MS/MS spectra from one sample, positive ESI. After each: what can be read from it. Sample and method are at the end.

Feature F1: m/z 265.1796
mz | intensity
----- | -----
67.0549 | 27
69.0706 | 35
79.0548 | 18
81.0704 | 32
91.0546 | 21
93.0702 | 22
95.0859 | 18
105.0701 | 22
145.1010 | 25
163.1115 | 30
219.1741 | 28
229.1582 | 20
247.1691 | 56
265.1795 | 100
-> Composition C16H25O3+; not identified further. Collision energy 27.5.
Ranked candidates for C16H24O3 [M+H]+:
  dinor-OPDA, CCC=CCC1C(=O)C=CC1CCCCCC(=O)O: 0.13
  something else: 0.87
Annotated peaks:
  265.1795 precursor
  247.1691 C16H23O2+
  229.1582 C16H21O+
  219.1741 C15H23O+
  163.1115 C11H15O+
  145.1010 C11H13+
  105.0701 C8H9+
  95.0859 C7H11+
  93.0702 C7H9+
  91.0546 C7H7+
  81.0704 C6H9+
  79.0548 C6H7+
  69.0706 C5H9+
  67.0549 C5H7+

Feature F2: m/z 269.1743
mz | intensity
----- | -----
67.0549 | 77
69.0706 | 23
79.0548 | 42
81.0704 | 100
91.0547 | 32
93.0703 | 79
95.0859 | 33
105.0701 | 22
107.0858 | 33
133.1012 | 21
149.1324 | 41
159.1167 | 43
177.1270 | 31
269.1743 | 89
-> Composition C15H25O4+; not identified further. Collision energy 27.5.
Annotated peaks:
  269.1743 precursor
  177.1270 C12H17O+
  159.1167 C12H15+
  149.1324 C11H17+
  133.1012 C10H13+
  107.0858 C8H11+
  105.0701 C8H9+
  95.0859 C7H11+
  93.0703 C7H9+
  91.0547 C7H7+
  81.0704 C6H9+
  79.0548 C6H7+
  69.0706 C5H9+
  67.0549 C5H7+

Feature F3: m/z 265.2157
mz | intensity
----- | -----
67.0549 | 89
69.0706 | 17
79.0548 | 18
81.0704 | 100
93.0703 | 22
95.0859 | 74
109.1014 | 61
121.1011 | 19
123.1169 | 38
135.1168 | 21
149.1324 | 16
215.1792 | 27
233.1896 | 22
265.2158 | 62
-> Composition C17H29O2+; not identified further. Collision energy 27.5.
Annotated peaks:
  265.2158 precursor
  233.1896 C16H25O+
  215.1792 C16H23+
  149.1324 C11H17+
  135.1168 C10H15+
  123.1169 C9H15+
  121.1011 C9H13+
  109.1014 C8H13+
  95.0859 C7H11+
  93.0703 C7H9+
  81.0704 C6H9+
  79.0548 C6H7+
  69.0706 C5H9+
  67.0549 C5H7+

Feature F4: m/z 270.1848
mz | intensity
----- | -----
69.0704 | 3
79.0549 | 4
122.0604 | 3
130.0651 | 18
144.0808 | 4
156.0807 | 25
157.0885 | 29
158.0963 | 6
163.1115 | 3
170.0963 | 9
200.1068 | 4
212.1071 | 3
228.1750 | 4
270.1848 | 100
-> Composition C18H24NO+; not identified further. Collision energy 27.5.
Annotated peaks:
  270.1848 precursor
  228.1750 C16H22N+
  212.1071 C14H14NO+
  200.1068 C13H14NO+
  170.0963 C12H12N+
  163.1115 C11H15O+
  158.0963 C11H12N+
  157.0885 C11H11N+•
  156.0807 C11H10N+
  144.0808 C10H10N+
  130.0651 C9H8N+
  122.0604 C7H8NO+
  79.0549 C6H7+
  69.0704 C5H9+

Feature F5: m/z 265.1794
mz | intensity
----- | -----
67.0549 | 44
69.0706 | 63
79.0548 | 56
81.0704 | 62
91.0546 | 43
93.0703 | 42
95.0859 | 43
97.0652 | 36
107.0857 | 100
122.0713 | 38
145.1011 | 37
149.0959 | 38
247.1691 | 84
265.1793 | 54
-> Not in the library, but it fragments like FA 18:4;O offset by -28.0313 = -C2H4. Formula C16H24O3, [M+H]+. Most simply C2H4 fewer (chain two carbons shorter), position undetermined. The scaffold is a hypothesis. Collision energy 27.5.
Annotated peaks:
  265.1793 precursor
  247.1691 C16H23O2+
  149.0959 C10H13O+
  145.1011 C11H13+
  107.0857 C8H11+
  97.0652 C6H9O+
  95.0859 C7H11+
  93.0703 C7H9+
  91.0546 C7H7+
  81.0704 C6H9+
  79.0548 C6H7+
  69.0706 C5H9+
  67.0549 C5H7+

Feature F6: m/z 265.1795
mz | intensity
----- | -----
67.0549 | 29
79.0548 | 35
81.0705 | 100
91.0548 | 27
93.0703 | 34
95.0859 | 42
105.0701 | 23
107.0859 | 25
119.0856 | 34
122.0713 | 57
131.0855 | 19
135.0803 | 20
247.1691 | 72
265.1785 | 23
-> Composition C16H25O3+; not identified further. Collision energy 27.5.
Annotated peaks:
  265.1785 precursor
  247.1691 C16H23O2+
  135.0803 C9H11O+
  131.0855 C10H11+
  119.0856 C9H11+
  107.0859 C8H11+
  105.0701 C8H9+
  95.0859 C7H11+
  93.0703 C7H9+
  91.0548 C7H7+
  81.0705 C6H9+
  79.0548 C6H7+
  67.0549 C5H7+

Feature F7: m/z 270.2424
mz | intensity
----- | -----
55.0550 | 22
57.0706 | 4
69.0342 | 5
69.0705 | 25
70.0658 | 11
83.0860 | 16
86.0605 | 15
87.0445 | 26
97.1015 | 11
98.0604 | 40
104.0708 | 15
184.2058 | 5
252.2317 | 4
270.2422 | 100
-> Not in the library, but it fragments like *NCCCC(=O)O with * = one 13:1 alkyl chain offset by -14.0157 = -CH2. Formula C16H31NO2, [M+H]+. Probably one CH2 fewer (demethylated form or lower homolog); the site is not known. The scaffold is a hypothesis. Collision energy 27.5.
Annotated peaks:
  270.2422 precursor
  184.2058 C12H26N+
  104.0708 C4H10NO2+
  98.0604 C5H8NO+
  97.1015 C7H13+
  87.0445 C4H7O2+
  86.0605 C4H8NO+
  83.0860 C6H11+
  69.0705 C5H9+
  69.0342 C4H5O+
  57.0706 C4H9+
  55.0550 C4H7+

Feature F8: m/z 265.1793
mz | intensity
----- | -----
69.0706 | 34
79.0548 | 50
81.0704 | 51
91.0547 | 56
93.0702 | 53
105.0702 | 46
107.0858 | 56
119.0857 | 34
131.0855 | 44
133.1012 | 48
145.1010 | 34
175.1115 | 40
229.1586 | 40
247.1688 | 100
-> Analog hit: FA 18:2;O3 | [M+H-2H2O]+ | delta -28.0313 | -C2H4. Ion formula C16H25O3+. The scaffold is a hypothesis. Collision energy 27.5.
Annotated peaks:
  247.1688 C16H23O2+
  229.1586 C16H21O+
  145.1010 C11H13+
  133.1012 C10H13+
  131.0855 C10H11+
  119.0857 C9H11+
  107.0858 C8H11+
  105.0702 C8H9+
  93.0702 C7H9+
  91.0547 C7H7+
  81.0704 C6H9+
  79.0548 C6H7+
  69.0706 C5H9+

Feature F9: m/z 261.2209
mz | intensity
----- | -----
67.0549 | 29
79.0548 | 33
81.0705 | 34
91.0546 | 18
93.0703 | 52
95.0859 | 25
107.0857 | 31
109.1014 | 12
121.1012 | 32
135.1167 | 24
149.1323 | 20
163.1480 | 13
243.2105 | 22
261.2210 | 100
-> Composition C18H29O+; not identified further. Collision energy 27.5.
Annotated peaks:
  261.2210 precursor
  243.2105 C18H27+
  163.1480 C12H19+
  149.1323 C11H17+
  135.1167 C10H15+
  121.1012 C9H13+
  109.1014 C8H13+
  107.0857 C8H11+
  95.0859 C7H11+
  93.0703 C7H9+
  91.0546 C7H7+
  81.0705 C6H9+
  79.0548 C6H7+
  67.0549 C5H7+

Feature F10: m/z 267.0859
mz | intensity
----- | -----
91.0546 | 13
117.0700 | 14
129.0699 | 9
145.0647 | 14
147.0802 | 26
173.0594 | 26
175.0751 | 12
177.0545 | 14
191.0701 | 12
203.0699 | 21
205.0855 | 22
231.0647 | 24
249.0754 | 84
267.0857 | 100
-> Composition C13H15O6+; not identified further. Collision energy 27.5.
Annotated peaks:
  267.0857 precursor
  249.0754 C13H13O5+
  231.0647 C13H11O4+
  205.0855 C12H13O3+
  203.0699 C12H11O3+
  191.0701 C11H11O3+
  177.0545 C10H9O3+
  175.0751 C11H11O2+
  173.0594 C11H9O2+
  147.0802 C10H11O+
  145.0647 C10H9O+
  129.0699 C10H9+
  117.0700 C9H9+
  91.0546 C7H7+

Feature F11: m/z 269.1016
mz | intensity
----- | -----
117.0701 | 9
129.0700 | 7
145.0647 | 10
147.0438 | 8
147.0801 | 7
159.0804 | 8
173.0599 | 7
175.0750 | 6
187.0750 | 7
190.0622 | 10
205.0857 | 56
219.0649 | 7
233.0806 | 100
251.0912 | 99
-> Level 3: related to the [M+H]+ ion of Dihydrocitrinone, Cc1c(O)c(C(=O)O)c(O)c2c1C(C)C(C)OC2=O, with +H2 (+2.0157 Da). That gives C13H16O6 ([M+H]+). The formula is firmer than the structure. Collision energy 27.5.
Annotated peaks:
  251.0912 C13H15O5+
  233.0806 C13H13O4+
  205.0857 C12H13O3+
  175.0750 C11H11O2+
  159.0804 C11H11O+
  147.0801 C10H11O+
  129.0700 C10H9+
  117.0701 C9H9+

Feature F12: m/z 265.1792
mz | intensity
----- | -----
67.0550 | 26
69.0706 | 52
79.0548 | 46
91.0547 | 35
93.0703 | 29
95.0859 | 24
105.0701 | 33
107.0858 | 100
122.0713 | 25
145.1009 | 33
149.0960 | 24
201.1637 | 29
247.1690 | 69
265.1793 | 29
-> Level 3: related to FA 18:4;O, with -C2H4 (-28.0313 Da). Formula C16H24O3, [M+H]+. Probably C2H4 fewer (chain two carbons shorter); the site is not known. Treat the relationship as a lead only. Collision energy 27.5.
Annotated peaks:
  265.1793 precursor
  247.1690 C16H23O2+
  201.1637 C15H21+
  149.0960 C10H13O+
  145.1009 C11H13+
  107.0858 C8H11+
  105.0701 C8H9+
  95.0859 C7H11+
  93.0703 C7H9+
  91.0547 C7H7+
  79.0548 C6H7+
  69.0706 C5H9+
  67.0550 C5H7+

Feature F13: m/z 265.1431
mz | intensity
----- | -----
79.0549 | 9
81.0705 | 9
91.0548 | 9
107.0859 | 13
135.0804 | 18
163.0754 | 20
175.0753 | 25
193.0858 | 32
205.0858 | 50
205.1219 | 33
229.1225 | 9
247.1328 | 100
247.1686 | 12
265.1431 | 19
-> Composition C15H21O4+; not identified further. Collision energy 27.5.
Annotated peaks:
  265.1431 precursor
  247.1328 C15H19O3+
  229.1225 C15H17O2+
  205.1219 C13H17O2+
  205.0858 C12H13O3+
  193.0858 C11H13O3+
  175.0753 C11H11O2+
  163.0754 C10H11O2+
  135.0804 C9H11O+
  107.0859 C8H11+
  91.0548 C7H7+
  81.0705 C6H9+
  79.0549 C6H7+

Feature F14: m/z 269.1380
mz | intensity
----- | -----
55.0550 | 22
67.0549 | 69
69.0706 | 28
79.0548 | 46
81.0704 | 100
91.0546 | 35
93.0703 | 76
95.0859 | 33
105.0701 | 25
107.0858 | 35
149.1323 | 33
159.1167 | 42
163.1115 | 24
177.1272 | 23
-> Composition C14H21O5+; not identified further. Collision energy 27.5.
Annotated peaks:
  177.1272 C12H17O+
  163.1115 C11H15O+
  159.1167 C12H15+
  149.1323 C11H17+
  107.0858 C8H11+
  105.0701 C8H9+
  95.0859 C7H11+
  93.0703 C7H9+
  91.0546 C7H7+
  81.0704 C6H9+
  79.0548 C6H7+
  69.0706 C5H9+
  67.0549 C5H7+
  55.0550 C4H7+

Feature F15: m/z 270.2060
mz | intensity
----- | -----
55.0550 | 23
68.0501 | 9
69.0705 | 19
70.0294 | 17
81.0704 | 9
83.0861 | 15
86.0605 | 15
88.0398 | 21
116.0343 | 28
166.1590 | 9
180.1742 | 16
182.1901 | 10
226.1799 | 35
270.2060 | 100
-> Composition C15H28NO3+; not identified further. Collision energy 27.5.
Annotated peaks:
  270.2060 precursor
  226.1799 C13H24NO2+
  182.1901 C12H24N+
  180.1742 C12H22N+
  166.1590 C11H20N+
  116.0343 C4H6NO3+
  88.0398 C3H6NO2+
  86.0605 C4H8NO+
  83.0861 C6H11+
  81.0704 C6H9+
  70.0294 C3H4NO+
  69.0705 C5H9+
  68.0501 C4H6N+
  55.0550 C4H7+

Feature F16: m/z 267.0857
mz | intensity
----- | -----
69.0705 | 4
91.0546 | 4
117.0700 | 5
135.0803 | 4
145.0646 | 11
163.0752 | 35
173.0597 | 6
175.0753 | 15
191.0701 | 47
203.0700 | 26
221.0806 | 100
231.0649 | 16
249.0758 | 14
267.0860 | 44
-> Ion C13H15O6+, likely [M+H]+ of C13H14O6; structure open. Collision energy 27.5.
Annotated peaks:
  267.0860 precursor
  249.0758 C13H13O5+
  231.0649 C13H11O4+
  221.0806 C12H13O4+
  203.0700 C12H11O3+
  191.0701 C11H11O3+
  175.0753 C11H11O2+
  173.0597 C11H9O2+
  163.0752 C10H11O2+
  145.0646 C10H9O+
  135.0803 C9H11O+
  117.0700 C9H9+
  91.0546 C7H7+
  69.0705 C5H9+

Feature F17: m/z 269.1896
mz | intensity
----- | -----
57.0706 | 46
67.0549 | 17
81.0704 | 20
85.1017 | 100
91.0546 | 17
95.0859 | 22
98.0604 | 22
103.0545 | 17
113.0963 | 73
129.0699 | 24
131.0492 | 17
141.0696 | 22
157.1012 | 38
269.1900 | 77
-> Composition C19H25O+; not identified further. Collision energy 27.5.
Annotated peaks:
  269.1900 precursor
  157.1012 C12H13+
  141.0696 C11H9+
  131.0492 C9H7O+
  129.0699 C10H9+
  113.0963 C7H13O+
  103.0545 C8H7+
  95.0859 C7H11+
  91.0546 C7H7+
  85.1017 C6H13+
  81.0704 C6H9+
  67.0549 C5H7+
  57.0706 C4H9+

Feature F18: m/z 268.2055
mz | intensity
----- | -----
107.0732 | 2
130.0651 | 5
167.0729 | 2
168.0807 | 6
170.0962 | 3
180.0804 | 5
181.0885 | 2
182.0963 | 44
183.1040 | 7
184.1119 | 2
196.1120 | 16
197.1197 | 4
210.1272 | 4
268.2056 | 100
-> Ion C19H26N+, likely [M+H]+ of C19H25N; structure open. Collision energy 27.5.
Annotated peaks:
  268.2056 precursor
  210.1272 C15H16N+
  196.1120 C14H14N+
  184.1119 C13H14N+
  183.1040 C13H13N+•
  182.0963 C13H12N+
  170.0962 C12H12N+
  168.0807 C12H10N+
  130.0651 C9H8N+

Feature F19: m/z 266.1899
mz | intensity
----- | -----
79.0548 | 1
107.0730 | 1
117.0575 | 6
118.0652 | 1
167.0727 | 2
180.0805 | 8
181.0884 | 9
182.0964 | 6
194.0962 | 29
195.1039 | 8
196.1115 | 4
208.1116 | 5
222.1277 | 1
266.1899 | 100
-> Composition C19H24N+; not identified further. Collision energy 27.5.
Annotated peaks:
  266.1899 precursor
  222.1277 C16H16N+
  208.1116 C15H14N+
  196.1115 C14H14N+
  195.1039 C14H13N+•
  194.0962 C14H12N+
  182.0964 C13H12N+
  181.0884 C13H11N+•
  180.0805 C13H10N+
  118.0652 C8H8N+
  117.0575 C8H7N+•

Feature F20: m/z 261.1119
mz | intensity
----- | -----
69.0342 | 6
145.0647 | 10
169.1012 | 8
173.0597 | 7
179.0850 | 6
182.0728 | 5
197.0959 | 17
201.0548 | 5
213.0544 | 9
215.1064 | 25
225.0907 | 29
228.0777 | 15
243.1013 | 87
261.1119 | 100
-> Ion C15H17O4+, likely [M+H]+ of C15H16O4; structure open. Collision energy 27.5.
Annotated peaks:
  261.1119 precursor
  243.1013 C15H15O3+
  228.0777 C14H12O3+•
  225.0907 C15H13O2+
  215.1064 C14H15O2+
  213.0544 C13H9O3+
  201.0548 C12H9O3+
  197.0959 C14H13O+
  179.0850 C14H11+
  173.0597 C11H9O2+
  169.1012 C13H13+
  145.0647 C10H9O+
  69.0342 C4H5O+

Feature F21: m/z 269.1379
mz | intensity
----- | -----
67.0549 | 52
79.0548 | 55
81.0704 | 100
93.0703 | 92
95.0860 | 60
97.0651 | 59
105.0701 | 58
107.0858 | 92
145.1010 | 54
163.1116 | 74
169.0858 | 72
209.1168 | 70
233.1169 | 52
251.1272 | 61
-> Composition C14H21O5+; not identified further. Collision energy 27.5.
Annotated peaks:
  251.1272 C14H19O4+
  233.1169 C14H17O3+
  209.1168 C12H17O3+
  169.0858 C9H13O3+
  163.1116 C11H15O+
  145.1010 C11H13+
  107.0858 C8H11+
  105.0701 C8H9+
  97.0651 C6H9O+
  95.0860 C7H11+
  93.0703 C7H9+
  81.0704 C6H9+
  79.0548 C6H7+
  67.0549 C5H7+

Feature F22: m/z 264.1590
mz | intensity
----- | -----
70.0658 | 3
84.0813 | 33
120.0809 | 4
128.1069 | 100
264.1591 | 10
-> Composition C15H22NO3+; not identified further. Collision energy 27.5.
Annotated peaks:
  264.1591 precursor
  128.1069 C7H14NO+
  120.0809 C8H10N+
  84.0813 C5H10N+

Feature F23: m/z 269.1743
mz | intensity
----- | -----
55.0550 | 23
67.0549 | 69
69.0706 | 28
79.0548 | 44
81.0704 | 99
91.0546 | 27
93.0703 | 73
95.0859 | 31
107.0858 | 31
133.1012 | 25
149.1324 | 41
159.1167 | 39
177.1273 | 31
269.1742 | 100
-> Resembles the [M+H]+ spectrum of MG 18:3 (m/z 353.2686); the precursor differs by -C6H12. Formula C15H24O4, [M+H]+. The link is tentative. Collision energy 27.5.
Annotated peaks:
  269.1742 precursor
  177.1273 C12H17O+
  159.1167 C12H15+
  149.1324 C11H17+
  133.1012 C10H13+
  107.0858 C8H11+
  95.0859 C7H11+
  93.0703 C7H9+
  91.0546 C7H7+
  81.0704 C6H9+
  79.0548 C6H7+
  69.0706 C5H9+
  67.0549 C5H7+
  55.0550 C4H7+

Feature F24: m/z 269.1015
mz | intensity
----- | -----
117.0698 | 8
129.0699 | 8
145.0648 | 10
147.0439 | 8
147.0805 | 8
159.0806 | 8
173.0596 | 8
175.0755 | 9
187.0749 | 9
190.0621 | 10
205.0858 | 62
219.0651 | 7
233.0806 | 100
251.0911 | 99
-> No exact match. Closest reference: Dihydrocitrinone, Cc1c(O)c(C(=O)O)c(O)c2c1C(C)C(C)OC2=O ([M+H]+ 267.0863), shifted by +2.0157 (+H2). So [M+H]+ of C13H16O6. Reads as two more hydrogens (a reduced form). The scaffold is a hypothesis. Collision energy 27.5.
Annotated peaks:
  251.0911 C13H15O5+
  233.0806 C13H13O4+
  205.0858 C12H13O3+
  190.0621 C11H10O3+•
  175.0755 C11H11O2+
  159.0806 C11H11O+
  147.0805 C10H11O+
  129.0699 C10H9+
  117.0698 C9H9+

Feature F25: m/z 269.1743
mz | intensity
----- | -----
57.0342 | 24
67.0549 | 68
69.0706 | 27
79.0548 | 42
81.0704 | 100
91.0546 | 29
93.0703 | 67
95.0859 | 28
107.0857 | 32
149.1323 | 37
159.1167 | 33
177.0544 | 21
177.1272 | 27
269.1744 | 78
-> Composition C15H25O4+; not identified further. Collision energy 27.5.
Annotated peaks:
  269.1744 precursor
  177.1272 C12H17O+
  159.1167 C12H15+
  149.1323 C11H17+
  107.0857 C8H11+
  95.0859 C7H11+
  93.0703 C7H9+
  91.0546 C7H7+
  81.0704 C6H9+
  79.0548 C6H7+
  69.0706 C5H9+
  67.0549 C5H7+
  57.0342 C3H5O+

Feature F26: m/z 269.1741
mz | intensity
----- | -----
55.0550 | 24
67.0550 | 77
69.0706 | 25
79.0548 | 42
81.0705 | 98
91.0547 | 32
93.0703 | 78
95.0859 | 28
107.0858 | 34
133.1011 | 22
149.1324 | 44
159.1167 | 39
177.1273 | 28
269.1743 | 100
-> Level 3: related to MG 18:3, with -C6H12 (-84.0939 Da). That gives C15H24O4 ([M+H]+). Probably C6H12 fewer (shorter chain); the site is not known. The link is tentative. Collision energy 27.5.
Annotated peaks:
  269.1743 precursor
  177.1273 C12H17O+
  159.1167 C12H15+
  149.1324 C11H17+
  133.1011 C10H13+
  107.0858 C8H11+
  95.0859 C7H11+
  93.0703 C7H9+
  91.0547 C7H7+
  81.0705 C6H9+
  79.0548 C6H7+
  69.0706 C5H9+
  67.0550 C5H7+
  55.0550 C4H7+

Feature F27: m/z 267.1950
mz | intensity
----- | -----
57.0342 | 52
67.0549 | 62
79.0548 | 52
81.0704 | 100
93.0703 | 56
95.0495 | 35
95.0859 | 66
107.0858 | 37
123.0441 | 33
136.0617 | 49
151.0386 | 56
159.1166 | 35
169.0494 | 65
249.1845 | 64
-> Composition C16H27O3+; not identified further. Collision energy 27.5.
Annotated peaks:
  249.1845 C16H25O2+
  123.0441 C7H7O2+
  107.0858 C8H11+
  95.0859 C7H11+
  95.0495 C6H7O+
  93.0703 C7H9+
  81.0704 C6H9+
  79.0548 C6H7+
  67.0549 C5H7+
  57.0342 C3H5O+

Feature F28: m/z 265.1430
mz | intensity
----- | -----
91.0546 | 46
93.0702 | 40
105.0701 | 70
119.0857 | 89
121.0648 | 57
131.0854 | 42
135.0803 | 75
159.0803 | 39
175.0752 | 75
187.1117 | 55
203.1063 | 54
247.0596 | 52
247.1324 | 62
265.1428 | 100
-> Composition C15H21O4+; not identified further. Collision energy 27.5.
Annotated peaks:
  265.1428 precursor
  247.1324 C15H19O3+
  203.1063 C13H15O2+
  187.1117 C13H15O+
  175.0752 C11H11O2+
  159.0803 C11H11O+
  135.0803 C9H11O+
  131.0854 C10H11+
  121.0648 C8H9O+
  119.0857 C9H11+
  105.0701 C8H9+
  93.0702 C7H9+
  91.0546 C7H7+

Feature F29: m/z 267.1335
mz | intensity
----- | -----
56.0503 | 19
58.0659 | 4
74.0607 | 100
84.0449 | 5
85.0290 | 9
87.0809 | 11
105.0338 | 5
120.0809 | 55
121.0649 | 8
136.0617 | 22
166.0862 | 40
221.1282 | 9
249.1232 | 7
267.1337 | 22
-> Formula C13H18N2O4, ion [M+H]+. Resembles H-Thr-Phe-OH (CC(O)C(N)C(=O)NC(Cc1ccccc1)C(=O)O) but not peak for peak; possibly an isomer. Class: Organic acids and derivatives / Carboxylic acids and derivatives. Collision energy 27.5.
Annotated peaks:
  267.1337 precursor
  249.1232 C13H17N2O3+
  221.1282 C12H17N2O2+
  166.0862 C9H12NO2+
  120.0809 C8H10N+
  84.0449 C4H6NO+
  74.0607 C3H8NO+
  58.0659 C3H8N+
  56.0503 C3H6N+

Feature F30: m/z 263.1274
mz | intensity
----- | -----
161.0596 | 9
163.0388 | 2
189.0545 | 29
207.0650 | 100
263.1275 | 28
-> Composition C15H19O4+; not identified further. Collision energy 27.5.
Annotated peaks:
  263.1275 precursor
  207.0650 C11H11O4+
  189.0545 C11H9O3+
  161.0596 C10H9O2+

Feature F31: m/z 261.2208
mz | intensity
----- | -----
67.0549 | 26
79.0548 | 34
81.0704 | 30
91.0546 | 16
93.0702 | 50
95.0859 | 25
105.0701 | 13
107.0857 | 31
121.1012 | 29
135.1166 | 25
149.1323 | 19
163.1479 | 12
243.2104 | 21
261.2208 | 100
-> Composition C18H29O+; not identified further. Collision energy 27.5.
Annotated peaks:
  261.2208 precursor
  243.2104 C18H27+
  163.1479 C12H19+
  149.1323 C11H17+
  135.1166 C10H15+
  121.1012 C9H13+
  107.0857 C8H11+
  105.0701 C8H9+
  95.0859 C7H11+
  93.0702 C7H9+
  91.0546 C7H7+
  81.0704 C6H9+
  79.0548 C6H7+
  67.0549 C5H7+

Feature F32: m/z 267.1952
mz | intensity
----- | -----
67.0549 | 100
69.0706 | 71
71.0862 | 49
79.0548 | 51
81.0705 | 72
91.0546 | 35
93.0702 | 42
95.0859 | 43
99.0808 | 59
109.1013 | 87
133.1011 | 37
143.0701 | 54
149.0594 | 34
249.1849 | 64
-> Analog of FA 18:3;O; mass difference -28.0313, -C2H4. Ion C16H27O3+, neutral C16H26O3. Probably C2H4 fewer (chain two carbons shorter); the site is not known. The link is tentative. Collision energy 27.5.
Annotated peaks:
  249.1849 C16H25O2+
  133.1011 C10H13+
  109.1013 C8H13+
  99.0808 C6H11O+
  95.0859 C7H11+
  93.0702 C7H9+
  91.0546 C7H7+
  81.0705 C6H9+
  79.0548 C6H7+
  71.0862 C5H11+
  69.0706 C5H9+
  67.0549 C5H7+

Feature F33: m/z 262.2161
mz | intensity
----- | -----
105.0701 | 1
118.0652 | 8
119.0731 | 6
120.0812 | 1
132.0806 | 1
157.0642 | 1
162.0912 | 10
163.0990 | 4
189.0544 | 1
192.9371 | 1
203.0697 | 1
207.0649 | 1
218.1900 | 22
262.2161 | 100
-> Ion C17H28NO+, likely [M+H]+ of C17H27NO; structure open. Collision energy 27.5.
Ranked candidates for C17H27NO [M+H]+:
  4-(4-heptylphenyl)morpholine, CCCCCCCc1ccc(N2CCOCC2)cc1: 0.25
  something else: 0.75
Annotated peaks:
  262.2161 precursor
  218.1900 C15H24N+
  163.0990 C10H13NO+•
  162.0912 C10H12NO+
  132.0806 C9H10N+
  120.0812 C8H10N+
  119.0731 C8H9N+•
  118.0652 C8H8N+

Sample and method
Study organism: Coriandrum sativum
MS platform: Q Exactive
Dataset: Reference metabolome of Coriandrum sativum, several tissues, redundant spectra removed
